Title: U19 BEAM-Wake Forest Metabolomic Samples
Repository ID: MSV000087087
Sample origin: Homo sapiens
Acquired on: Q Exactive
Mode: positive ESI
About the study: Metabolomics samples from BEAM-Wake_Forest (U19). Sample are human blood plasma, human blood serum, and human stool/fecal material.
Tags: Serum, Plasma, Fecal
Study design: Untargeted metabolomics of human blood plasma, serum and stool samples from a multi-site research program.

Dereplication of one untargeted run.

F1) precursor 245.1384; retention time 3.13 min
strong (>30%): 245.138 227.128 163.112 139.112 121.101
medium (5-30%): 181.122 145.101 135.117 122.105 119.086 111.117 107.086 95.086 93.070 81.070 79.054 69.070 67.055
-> Likely formula C12H20O5 ([M+H]+, ion C12H21O5+).
Chance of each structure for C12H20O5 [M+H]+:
  Pandangolide 1a, CC1CCCCCC(O)C(=O)C(O)CC(=O)O1 (0.09)
  6-[5-(carboxymethyl)oxolan-2-yl]hexanoic acid, O=C(O)CCCCCC1CCC(CC(=O)O)O1 (0.05)
  O=C(O)CCCCCCCC1OC(=O)CC1O (0.03)
  none of these (0.83)
Peaks:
  245.138: C12H21O5+ (precursor)
  227.128: C12H19O4+ (loss of H2O)
  181.122: C11H17O2+ (loss of CH2O2 + H2O)
  163.112: C11H15O+ (loss of CH6O4)
  145.101: C11H13+ (loss of CH8O5)
  139.112: C9H15O+ (loss of C3H6O4)
  135.117: C10H15+ (loss of C2H6O5)
  121.101: C9H13+ (loss of C3H8O5)
  119.086: C9H11+ (loss of C3H10O5)
  111.117: C8H15+ (loss of C4H6O5)
  107.086: C8H11+ (loss of C4H10O5)
  95.086: C7H11+ (loss of C5H10O5)
  93.070: C7H9+ (loss of C5H12O5)
  81.070: C6H9+ (loss of C6H12O5)
  79.054: C6H7+ (loss of C6H14O5)
  69.070: C5H9+ (loss of C7H12O5)
  67.055: C5H7+ (loss of C7H14O5)

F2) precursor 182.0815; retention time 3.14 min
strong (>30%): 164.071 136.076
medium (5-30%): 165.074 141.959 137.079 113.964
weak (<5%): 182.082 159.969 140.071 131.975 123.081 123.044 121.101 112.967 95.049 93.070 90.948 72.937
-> Likely formula C9H11NO3 ([M+H]+, ion C9H12NO3+).
Peaks:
  182.082: C9H12NO3+ (precursor)
  164.071: C9H10NO2+ (loss of H2O)
  136.076: C8H10NO+ (loss of CH2O2)

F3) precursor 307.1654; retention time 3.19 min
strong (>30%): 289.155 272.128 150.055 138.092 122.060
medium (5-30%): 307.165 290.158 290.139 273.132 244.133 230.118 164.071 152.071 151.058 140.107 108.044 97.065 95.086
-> Composition C16H23N2O4+; not identified further.
Peaks:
  307.165: C16H23N2O4+ (precursor)
  290.139: C16H20NO4+ (loss of NH3)
  289.155: C16H21N2O3+ (loss of H2O)
  272.128: C16H18NO3+ (loss of H2O + NH3)
  244.133: C15H18NO2+ (loss of CH5NO2)
  230.118: C14H16NO2+ (loss of C2H7NO2)
  164.071: C9H10NO2+ (loss of C7H13NO2)
  152.071: C8H10NO2+ (loss of C8H13NO2)
  150.055: C8H8NO2+ (loss of C8H15NO2)
  140.107: C8H14NO+ (loss of C8H9NO3)
  138.092: C8H12NO+ (loss of C8H11NO3)
  122.060: C7H8NO+ (loss of C9H15NO3)
  108.044: C6H6NO+ (loss of C10H17NO3)
  97.065: C6H9O+
  95.086: C7H11+

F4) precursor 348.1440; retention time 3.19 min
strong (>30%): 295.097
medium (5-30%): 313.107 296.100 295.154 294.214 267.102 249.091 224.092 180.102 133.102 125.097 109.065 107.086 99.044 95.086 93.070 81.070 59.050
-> Composition C18H22NO6+; not identified further.
Peaks:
  313.107: C18H17O5+ (loss of H2O + NH3)
  295.097: C18H15O4+ (loss of 2 H2O + NH3)
  267.102: C17H15O3+ (loss of CH7NO3)
  249.091: C17H13O2+ (loss of CH9NO4)
  224.092: C11H14NO4+ (loss of C7H8O2)
  180.102: C10H14NO2+ (loss of C8H8O4)
  133.102: C10H13+
  125.097: C8H13O+
  109.065: C7H9O+
  107.086: C8H11+
  99.044: C5H7O2+
  95.086: C7H11+
  93.070: C7H9+
  81.070: C6H9+
  59.050: C3H7O+

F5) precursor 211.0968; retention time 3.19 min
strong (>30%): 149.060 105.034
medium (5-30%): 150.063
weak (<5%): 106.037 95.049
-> Likely formula C11H14O4 ([M+H]+, ion C11H15O4+). Likely class: Benzene and substituted derivatives.
Chance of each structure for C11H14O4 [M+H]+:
  2-(2-Hydroxyethoxy)ethyl benzoate, O=C(OCCOCCO)c1ccccc1 (0.60)
  none of these (0.40)
Peaks:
  149.060: C9H9O2+ (loss of C2H6O2)
  105.034: C7H5O+ (loss of C4H10O3)
